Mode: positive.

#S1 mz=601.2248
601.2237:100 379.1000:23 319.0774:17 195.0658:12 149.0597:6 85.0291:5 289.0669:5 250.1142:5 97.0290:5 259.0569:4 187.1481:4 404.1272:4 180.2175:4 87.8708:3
Ion C29H38NaO12+, likely [M+Na]+ of C29H38O12; structure open. It comes off at 3.8 min.
Peak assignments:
601.2237 C29H38NaO12+ (precursor)
379.1000 C16H20NaO9+
195.0658 C10H11O4+
187.1481 C14H19+
149.0597 C9H9O2+
97.0290 C5H5O2+
85.0291 C4H5O2+

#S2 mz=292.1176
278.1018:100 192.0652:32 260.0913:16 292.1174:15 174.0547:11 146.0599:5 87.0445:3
Ion C15H18NO5+, likely [M+H]+ of C15H17NO5; structure open. It comes off at 3.8 min.
Peak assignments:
292.1174 C15H18NO5+ (precursor)
278.1018 C14H16NO5+
260.0913 C14H14NO4+
192.0652 C10H10NO3+
174.0547 C10H8NO2+
146.0599 C9H8NO+

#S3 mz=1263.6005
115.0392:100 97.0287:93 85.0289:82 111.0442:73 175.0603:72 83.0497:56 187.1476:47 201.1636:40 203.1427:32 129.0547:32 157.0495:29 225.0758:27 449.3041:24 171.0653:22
Composition C60H95O28+; not identified further. It comes off at 3.8 min.
Peak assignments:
449.3041 C30H41O3+
225.0758 C11H13O5+
203.1427 C14H19O+
201.1636 C15H21+
187.1476 C14H19+
175.0603 C7H11O5+
171.0653 C8H11O4+
157.0495 C7H9O4+
129.0547 C6H9O3+
115.0392 C5H7O3+
111.0442 C6H7O2+
97.0287 C5H5O2+
85.0289 C4H5O2+
83.0497 C5H7O+

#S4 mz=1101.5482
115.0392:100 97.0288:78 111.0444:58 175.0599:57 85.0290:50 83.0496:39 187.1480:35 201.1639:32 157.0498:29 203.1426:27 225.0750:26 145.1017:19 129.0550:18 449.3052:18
Composition C54H85O23+; not identified further. Likely class: Prenol lipids. It comes off at 3.8 min.
Peak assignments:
449.3052 C30H41O3+
203.1426 C14H19O+
201.1639 C15H21+
187.1480 C14H19+
175.0599 C7H11O5+
157.0498 C7H9O4+
145.1017 C11H13+
129.0550 C6H9O3+
115.0392 C5H7O3+
111.0444 C6H7O2+
97.0288 C5H5O2+
85.0290 C4H5O2+
83.0496 C5H7O+

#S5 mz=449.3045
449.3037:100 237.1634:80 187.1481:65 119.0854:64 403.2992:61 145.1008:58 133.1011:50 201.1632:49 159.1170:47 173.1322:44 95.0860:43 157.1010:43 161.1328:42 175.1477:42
Level 3: related to the [M+H-2H2O]+ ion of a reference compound, CC(C)=CC1CC(C2CCC3(C)C4=CCC5C(C)(C)C(O)CCC5(C)C4CC(C=O)=C23)C(O)O1, with +O (+15.9949 Da). (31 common, 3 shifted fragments) That gives C30H41O3+. Treat the relationship as a lead only. May be an in-source fragment of S3. It comes off at 3.8 min.
Peak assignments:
449.3037 C30H41O3+ (precursor)
403.2992 C29H39O+
237.1634 C18H21+
201.1632 C15H21+
187.1481 C14H19+
173.1322 C13H17+
161.1328 C12H17+
159.1170 C12H15+
157.1010 C12H13+
145.1008 C11H13+
133.1011 C10H13+
119.0854 C9H11+
95.0860 C7H11+

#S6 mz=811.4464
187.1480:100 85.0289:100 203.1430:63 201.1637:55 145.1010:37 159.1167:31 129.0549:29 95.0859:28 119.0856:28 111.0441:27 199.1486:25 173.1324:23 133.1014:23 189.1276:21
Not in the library, but it fragments like 3-Ara-28-Glc-Bayogenin (CC1(C)CCC2(C(=O)OC3OC(CO)C(O)C(O)C3O)CCC3(C)C(=CCC4C5(C)CC(O)C(OC6OCC(O)C(O)C6O)C(C)(CO)C5CCC43C)C2C1) offset by +27.9949 = +CO. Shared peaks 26, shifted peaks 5. Formula C42H66O15, [M+H]+. The formula is firmer than the structure. It comes off at 3.9 min.
Peak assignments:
203.1430 C14H19O+
201.1637 C15H21+
199.1486 C15H19+
189.1276 C13H17O+
187.1480 C14H19+
173.1324 C13H17+
159.1167 C12H15+
145.1010 C11H13+
133.1014 C10H13+
119.0856 C9H11+
95.0859 C7H11+
85.0289 C4H5O2+

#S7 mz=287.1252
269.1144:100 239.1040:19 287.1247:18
Ion C15H20NaO4+, likely [M+Na]+ of C15H20O4; structure open. It comes off at 3.9 min.
Peak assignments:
287.1247 C15H20NaO4+ (precursor)
269.1144 C15H18NaO3+
239.1040 C14H16NaO2+

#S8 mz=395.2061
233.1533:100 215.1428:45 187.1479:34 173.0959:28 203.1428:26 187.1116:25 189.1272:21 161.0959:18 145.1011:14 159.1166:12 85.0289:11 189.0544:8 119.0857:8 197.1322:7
Composition C21H31O7+; not identified further. It comes off at 3.9 min.
Peak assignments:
233.1533 C15H21O2+
215.1428 C15H19O+
203.1428 C14H19O+
197.1322 C15H17+
189.1272 C13H17O+
189.0544 C11H9O3+
187.1479 C14H19+
187.1116 C13H15O+
173.0959 C12H13O+
161.0959 C11H13O+
159.1166 C12H15+
145.1011 C11H13+
119.0857 C9H11+
85.0289 C4H5O2+

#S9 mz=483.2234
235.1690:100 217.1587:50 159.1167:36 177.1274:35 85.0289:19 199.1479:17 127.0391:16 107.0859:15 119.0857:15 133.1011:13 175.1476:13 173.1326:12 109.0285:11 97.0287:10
Composition C24H35O10+; not identified further. It comes off at 3.9 min.
Peak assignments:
235.1690 C15H23O2+
217.1587 C15H21O+
199.1479 C15H19+
177.1274 C12H17O+
175.1476 C13H19+
173.1326 C13H17+
159.1167 C12H15+
133.1011 C10H13+
127.0391 C6H7O3+
119.0857 C9H11+
109.0285 C6H5O2+
107.0859 C8H11+
97.0287 C5H5O2+
85.0289 C4H5O2+

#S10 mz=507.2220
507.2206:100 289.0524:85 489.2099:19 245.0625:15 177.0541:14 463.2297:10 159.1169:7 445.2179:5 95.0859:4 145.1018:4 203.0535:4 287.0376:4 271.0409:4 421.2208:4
Ion C24H36NaO10+, likely [M+Na]+ of C24H36O10; structure open. Likely class: Prenol lipids. It comes off at 4.0 min.
Peak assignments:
507.2206 C24H36NaO10+ (precursor)
489.2099 C24H34NaO9+
463.2297 C23H36NaO8+
421.2208 C21H34NaO7+
289.0524 C9H14NaO9+
287.0376 C9H12NaO9+
245.0625 C8H14NaO7+
203.0535 C6H12NaO6+
177.0541 C10H9O3+
159.1169 C12H15+
145.1018 C11H13+
95.0859 C7H11+

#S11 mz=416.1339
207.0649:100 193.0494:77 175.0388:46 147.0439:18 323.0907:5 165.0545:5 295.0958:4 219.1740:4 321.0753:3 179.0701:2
Composition C21H22NO8+; not identified further. It comes off at 4.1 min.
Peak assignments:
323.0907 C19H15O5+
207.0649 C11H11O4+
193.0494 C10H9O4+
175.0388 C10H7O3+
165.0545 C9H9O3+
147.0439 C9H7O2+

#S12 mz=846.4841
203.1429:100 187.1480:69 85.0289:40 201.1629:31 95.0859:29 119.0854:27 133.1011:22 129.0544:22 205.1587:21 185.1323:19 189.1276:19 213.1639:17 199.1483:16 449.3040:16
Ion C42H72NO16+, likely [M+NH4]+ of C42H68O16; structure open. It comes off at 4.1 min.
Peak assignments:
213.1639 C16H21+
205.1587 C14H21O+
203.1429 C14H19O+
199.1483 C15H19+
189.1276 C13H17O+
187.1480 C14H19+
185.1323 C14H17+
133.1011 C10H13+
129.0544 C6H9O3+
119.0854 C9H11+
95.0859 C7H11+
85.0289 C4H5O2+

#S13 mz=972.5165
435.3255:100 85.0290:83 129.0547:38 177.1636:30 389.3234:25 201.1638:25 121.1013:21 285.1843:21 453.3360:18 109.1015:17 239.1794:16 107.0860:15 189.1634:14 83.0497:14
Ion C48H78NO19+, likely [M+NH4]+ of C48H74O19; structure open. It comes off at 4.1 min.
Peak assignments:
453.3360 C30H45O3+
435.3255 C30H43O2+
285.1843 C19H25O2+
239.1794 C18H23+
201.1638 C15H21+
189.1634 C14H21+
177.1636 C13H21+
129.0547 C6H9O3+
121.1013 C9H13+
109.1015 C8H13+
107.0860 C8H11+
85.0290 C4H5O2+
83.0497 C5H7O+
Structure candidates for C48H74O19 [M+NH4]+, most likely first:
CC1OC(OC2C(OC3C(OC4CCC5(C)C(CCC6(C)C5CC=C5C7CC8(C)CC(OC8=O)C7(C)CCC56C)C4(C)CO)OC(C(=O)O)C(O)C3O)OC(CO)C(O)C2O)C(O)C(O)C1O (32%)
Dumortierinoside A, CC1OC(OC2C(OC3C(OC4CCC5(C)C(CCC6(C)C5CC=C5C7CC(C)(C)CC(O)C78CC(OC8=O)C56C)C4(C)C)OC(C(=O)O)C(O)C3O)OC(CO)C(O)C2O)C(O)C(O)C1O (6%)
CC1OC(OC2C(OC3C(OC4CCC5(C)C(CCC6(C)C5CC=C5C7CC(C)(C(=O)O)CC(=O)C7(C)CCC56C)C4(C)C)OC(C(=O)O)C(O)C3O)OC(CO)C(O)C2O)C(O)C(O)C1O (6%)
none of these (56%)

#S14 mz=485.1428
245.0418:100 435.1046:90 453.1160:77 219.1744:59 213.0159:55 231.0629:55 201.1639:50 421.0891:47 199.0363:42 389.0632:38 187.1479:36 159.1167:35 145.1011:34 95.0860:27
Ion C23H26NaO10+, likely [M+Na]+ of C23H26O10; structure open. It comes off at 4.1 min.
Peak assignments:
453.1160 C22H22NaO9+
245.0418 C11H10NaO5+
231.0629 C11H12NaO4+
219.1744 C15H23O+
213.0159 C10H6NaO4+
201.1639 C15H21+
199.0363 C10H8NaO3+
187.1479 C14H19+
159.1167 C12H15+
145.1011 C11H13+
95.0860 C7H11+

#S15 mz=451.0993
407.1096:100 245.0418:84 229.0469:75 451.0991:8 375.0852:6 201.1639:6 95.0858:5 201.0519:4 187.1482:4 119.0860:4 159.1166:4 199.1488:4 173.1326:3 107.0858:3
Ion C22H20NaO9+, likely [M+Na]+ of C22H20O9; structure open. It comes off at 4.1 min.
Peak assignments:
451.0991 C22H20NaO9+ (precursor)
407.1096 C21H20NaO7+
375.0852 C20H16NaO6+
245.0418 C11H10NaO5+
229.0469 C11H10NaO4+
201.0519 C10H10NaO3+
95.0858 C7H11+

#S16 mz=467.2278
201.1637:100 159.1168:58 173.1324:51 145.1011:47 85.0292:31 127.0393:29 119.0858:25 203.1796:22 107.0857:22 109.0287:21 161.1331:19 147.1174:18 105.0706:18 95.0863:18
Composition C24H35O9+; not identified further. Likely class: Prenol lipids. It comes off at 4.2 min.
Peak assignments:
203.1796 C15H23+
201.1637 C15H21+
173.1324 C13H17+
161.1331 C12H17+
159.1168 C12H15+
147.1174 C11H15+
145.1011 C11H13+
127.0393 C6H7O3+
119.0858 C9H11+
109.0287 C6H5O2+
107.0857 C8H11+
105.0706 C8H9+
95.0863 C7H11+
85.0292 C4H5O2+

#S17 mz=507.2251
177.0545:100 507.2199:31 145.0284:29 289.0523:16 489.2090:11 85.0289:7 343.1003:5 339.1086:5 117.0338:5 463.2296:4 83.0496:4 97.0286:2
Unknown. It comes off at 4.3 min.

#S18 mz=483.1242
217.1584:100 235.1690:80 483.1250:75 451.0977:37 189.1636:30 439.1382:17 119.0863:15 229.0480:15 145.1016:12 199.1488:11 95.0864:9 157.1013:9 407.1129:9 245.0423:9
Ion C23H24NaO10+, likely [M+Na]+ of C23H24O10; structure open. It comes off at 4.4 min.
Peak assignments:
483.1250 C23H24NaO10+ (precursor)
439.1382 C22H24NaO8+
407.1129 C23H19O7+
245.0423 C11H10NaO5+
229.0480 C11H10NaO4+
217.1584 C15H21O+
199.1488 C15H19+
157.1013 C12H13+
145.1016 C11H13+
119.0863 C9H11+
95.0864 C7H11+

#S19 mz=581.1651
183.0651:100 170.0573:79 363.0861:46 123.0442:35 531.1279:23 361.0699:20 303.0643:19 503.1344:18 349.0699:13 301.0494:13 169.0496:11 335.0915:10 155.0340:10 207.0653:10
Ion C30H29O12+, likely [M+H]+ of C30H28O12; structure open. It comes off at 4.5 min.
Peak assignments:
531.1279 C29H23O10+
503.1344 C28H23O9+
363.0861 C21H15O6+
361.0699 C21H13O6+
349.0699 C20H13O6+
335.0915 C20H15O5+
207.0653 C11H11O4+
183.0651 C9H11O4+
170.0573 C8H10O4+•
169.0496 C8H9O4+
155.0340 C7H7O4+
123.0442 C7H7O2+

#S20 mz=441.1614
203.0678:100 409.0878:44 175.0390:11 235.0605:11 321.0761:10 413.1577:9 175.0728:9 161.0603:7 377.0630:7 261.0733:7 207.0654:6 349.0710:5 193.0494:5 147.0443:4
Not annotated. It comes off at 4.5 min.

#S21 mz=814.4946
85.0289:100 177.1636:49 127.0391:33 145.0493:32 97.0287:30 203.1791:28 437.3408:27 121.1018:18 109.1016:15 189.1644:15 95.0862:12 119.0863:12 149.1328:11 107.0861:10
Ion C42H72NO14+, likely [M+NH4]+ of C42H68O14; structure open. Likely class: Prenol lipids. It comes off at 4.6 min.
Peak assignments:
437.3408 C30H45O2+
203.1791 C15H23+
189.1644 C14H21+
177.1636 C13H21+
149.1328 C11H17+
145.0493 C6H9O4+
127.0391 C6H7O3+
121.1018 C9H13+
119.0863 C9H11+
109.1016 C8H13+
107.0861 C8H11+
97.0287 C5H5O2+
95.0862 C7H11+
85.0289 C4H5O2+
Structure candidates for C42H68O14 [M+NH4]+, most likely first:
CC1(C)CCC2(C(=O)OC3OC(CO)C(OC4OC(CO)C(O)C(O)C4O)C(O)C3O)C(O)CC3(C)C(=CCC4C5(C)CCC(O)C(C)(C)C5CCC43C)C2C1 (6%)
CC1(C)CCC2(C(=O)O)CCC3(C)C(=CCC4C5(C)CCC(OC6OC(CO)C(O)C(O)C6OC6OC(CO)C(O)C(O)C6O)C(C)(CO)C5CCC43C)C2C1 (5%)
none of these (89%)

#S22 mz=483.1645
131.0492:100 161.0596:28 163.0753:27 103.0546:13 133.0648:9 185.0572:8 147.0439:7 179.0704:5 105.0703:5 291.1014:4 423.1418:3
Ion C24H28NaO9+, likely [M+Na]+ of C24H28O9; structure open. Likely class: Phenols. It comes off at 4.6 min.
Peak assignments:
291.1014 C19H15O3+
185.0572 C10H10NaO2+
179.0704 C10H11O3+
163.0753 C10H11O2+
161.0596 C10H9O2+
147.0439 C9H7O2+
133.0648 C9H9O+
131.0492 C9H7O+
105.0703 C8H9+
103.0546 C8H7+
Structure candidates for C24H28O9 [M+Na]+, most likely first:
COc1cc(C(O)C(COC(C)=O)Oc2ccc(C=CCOC(C)=O)cc2OC)ccc1O (50%)
COc1cc(C(O)C(COC(C)=O)Oc2ccc(C=CCOC(C)=O)cc2)cc(OC)c1O (4%)
none of these (46%)

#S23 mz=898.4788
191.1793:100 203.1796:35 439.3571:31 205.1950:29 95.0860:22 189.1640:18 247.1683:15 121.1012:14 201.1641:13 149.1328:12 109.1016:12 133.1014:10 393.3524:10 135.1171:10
Ion C45H72NO17+, likely [M+NH4]+ of C45H68O17; structure open. Likely class: Prenol lipids. It comes off at 4.6 min.
Peak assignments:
439.3571 C30H47O2+
393.3524 C29H45+
205.1950 C15H25+
203.1796 C15H23+
201.1641 C15H21+
191.1793 C14H23+
189.1640 C14H21+
149.1328 C11H17+
135.1171 C10H15+
133.1014 C10H13+
121.1012 C9H13+
109.1016 C8H13+
95.0860 C7H11+

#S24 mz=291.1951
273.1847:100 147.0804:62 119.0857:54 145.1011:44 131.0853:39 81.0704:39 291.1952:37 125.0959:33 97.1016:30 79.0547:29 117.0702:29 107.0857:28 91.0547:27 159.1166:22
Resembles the [M+H-2H2O]+ spectrum of FA 18:2;O3 (m/z 293.2111); the precursor differs by -H2. (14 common, 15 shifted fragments) That gives C18H27O3+. The formula is firmer than the structure. It comes off at 4.8 min.
Peak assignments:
291.1952 C18H27O3+ (precursor)
273.1847 C18H25O2+
159.1166 C12H15+
147.0804 C10H11O+
145.1011 C11H13+
131.0853 C10H11+
125.0959 C8H13O+
119.0857 C9H11+
117.0702 C9H9+
107.0857 C8H11+
97.1016 C7H13+
91.0547 C7H7+
81.0704 C6H9+
79.0547 C6H7+

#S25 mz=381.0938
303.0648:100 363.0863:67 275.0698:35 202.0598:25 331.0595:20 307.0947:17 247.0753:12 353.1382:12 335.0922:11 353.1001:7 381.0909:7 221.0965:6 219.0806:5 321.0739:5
Unknown. It comes off at 4.9 min.

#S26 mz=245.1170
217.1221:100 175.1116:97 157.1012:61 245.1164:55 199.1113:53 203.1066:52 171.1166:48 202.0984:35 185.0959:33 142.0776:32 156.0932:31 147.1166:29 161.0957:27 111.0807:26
Composition C15H17O3+; not identified further. Likely class: Prenol lipids. It comes off at 4.9 min.
Peak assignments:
245.1164 C15H17O3+ (precursor)
217.1221 C14H17O2+
203.1066 C13H15O2+
202.0984 C13H14O2+•
199.1113 C14H15O+
185.0959 C13H13O+
175.1116 C12H15O+
171.1166 C13H15+
161.0957 C11H13O+
157.1012 C12H13+
156.0932 C12H12+•
147.1166 C11H15+
142.0776 C11H10+•
111.0807 C7H11O+

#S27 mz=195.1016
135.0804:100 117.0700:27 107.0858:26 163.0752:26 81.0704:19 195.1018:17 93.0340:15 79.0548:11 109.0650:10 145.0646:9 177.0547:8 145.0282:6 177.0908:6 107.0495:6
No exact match. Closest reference: 2,6-Dimethoxy-4-methylphenol, COc1cc(C)cc(OC)c1O ([M+H]+ 169.0859), shifted by +26.0157 (+C2H2). (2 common, 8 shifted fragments) So [M+H]+ of C11H14O3. The link is tentative. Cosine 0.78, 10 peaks. It comes off at 4.9 min.
Peak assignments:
195.1018 C11H15O3+ (precursor)
163.0752 C10H11O2+
135.0804 C9H11O+
117.0700 C9H9+
109.0650 C7H9O+
107.0858 C8H11+
107.0495 C7H7O+
81.0704 C6H9+
79.0548 C6H7+

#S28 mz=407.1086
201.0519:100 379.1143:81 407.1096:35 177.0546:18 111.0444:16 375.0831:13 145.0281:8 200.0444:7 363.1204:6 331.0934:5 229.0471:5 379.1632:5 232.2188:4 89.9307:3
Composition C21H20NaO7+; not identified further. Another ion of the same compound would help confirm this. It comes off at 4.9 min.
Peak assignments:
407.1096 C21H20NaO7+ (precursor)
375.0831 C20H16NaO6+
363.1204 C20H20NaO5+
229.0471 C11H10NaO4+
201.0519 C10H10NaO3+
177.0546 C10H9O3+
145.0281 C9H5O2+
111.0444 C6H7O2+

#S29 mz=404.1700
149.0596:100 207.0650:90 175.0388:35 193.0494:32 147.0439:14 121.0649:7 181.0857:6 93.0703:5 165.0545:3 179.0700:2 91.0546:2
Composition C21H26NO7+; not identified further. It comes off at 5.0 min.
Peak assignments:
207.0650 C11H11O4+
193.0494 C10H9O4+
181.0857 C10H13O3+
175.0388 C10H7O3+
149.0596 C9H9O2+
147.0439 C9H7O2+
121.0649 C8H9O+
93.0703 C7H9+

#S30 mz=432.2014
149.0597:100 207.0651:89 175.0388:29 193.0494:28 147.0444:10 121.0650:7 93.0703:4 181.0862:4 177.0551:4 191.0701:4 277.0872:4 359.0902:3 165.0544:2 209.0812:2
Composition C23H30NO7+; not identified further. It comes off at 5.0 min.
Peak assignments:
207.0651 C11H11O4+
193.0494 C10H9O4+
181.0862 C10H13O3+
175.0388 C10H7O3+
149.0597 C9H9O2+
147.0444 C9H7O2+
121.0650 C8H9O+
93.0703 C7H9+

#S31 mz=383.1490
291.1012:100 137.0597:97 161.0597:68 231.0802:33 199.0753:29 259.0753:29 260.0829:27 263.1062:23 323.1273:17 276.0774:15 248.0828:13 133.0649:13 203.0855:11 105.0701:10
Composition C22H23O6+; not identified further. It comes off at 5.1 min.
Peak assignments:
323.1273 C20H19O4+
291.1012 C19H15O3+
263.1062 C18H15O2+
260.0829 C18H12O2+•
248.0828 C17H12O2+•
231.0802 C17H11O+
203.0855 C16H11+
199.0753 C13H11O2+
161.0597 C10H9O2+
137.0597 C8H9O2+
133.0649 C9H9O+
105.0701 C8H9+

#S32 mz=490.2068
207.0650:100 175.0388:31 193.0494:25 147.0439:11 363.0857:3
Tentative composition C25H32NO9+. It comes off at 5.1 min.
Peak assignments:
207.0650 C11H11O4+
193.0494 C10H9O4+
175.0388 C10H7O3+
147.0439 C9H7O2+

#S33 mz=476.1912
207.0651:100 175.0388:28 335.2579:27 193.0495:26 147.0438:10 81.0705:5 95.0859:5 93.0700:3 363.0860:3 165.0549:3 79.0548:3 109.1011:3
Tentative composition C24H30NO9+. Another ion of the same compound would help confirm this. It comes off at 5.1 min.
Peak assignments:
207.0651 C11H11O4+
193.0495 C10H9O4+
175.0388 C10H7O3+
147.0438 C9H7O2+
95.0859 C7H11+
81.0705 C6H9+

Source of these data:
Sample origin: Stachytarpheta cayennensis
Instrument: Q Exactive
Extract: methanol-water (4:1)
Latitude and longitude as deposited: 21.63 N, 158.05 W
Method: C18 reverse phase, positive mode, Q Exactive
Material: plant
Dataset: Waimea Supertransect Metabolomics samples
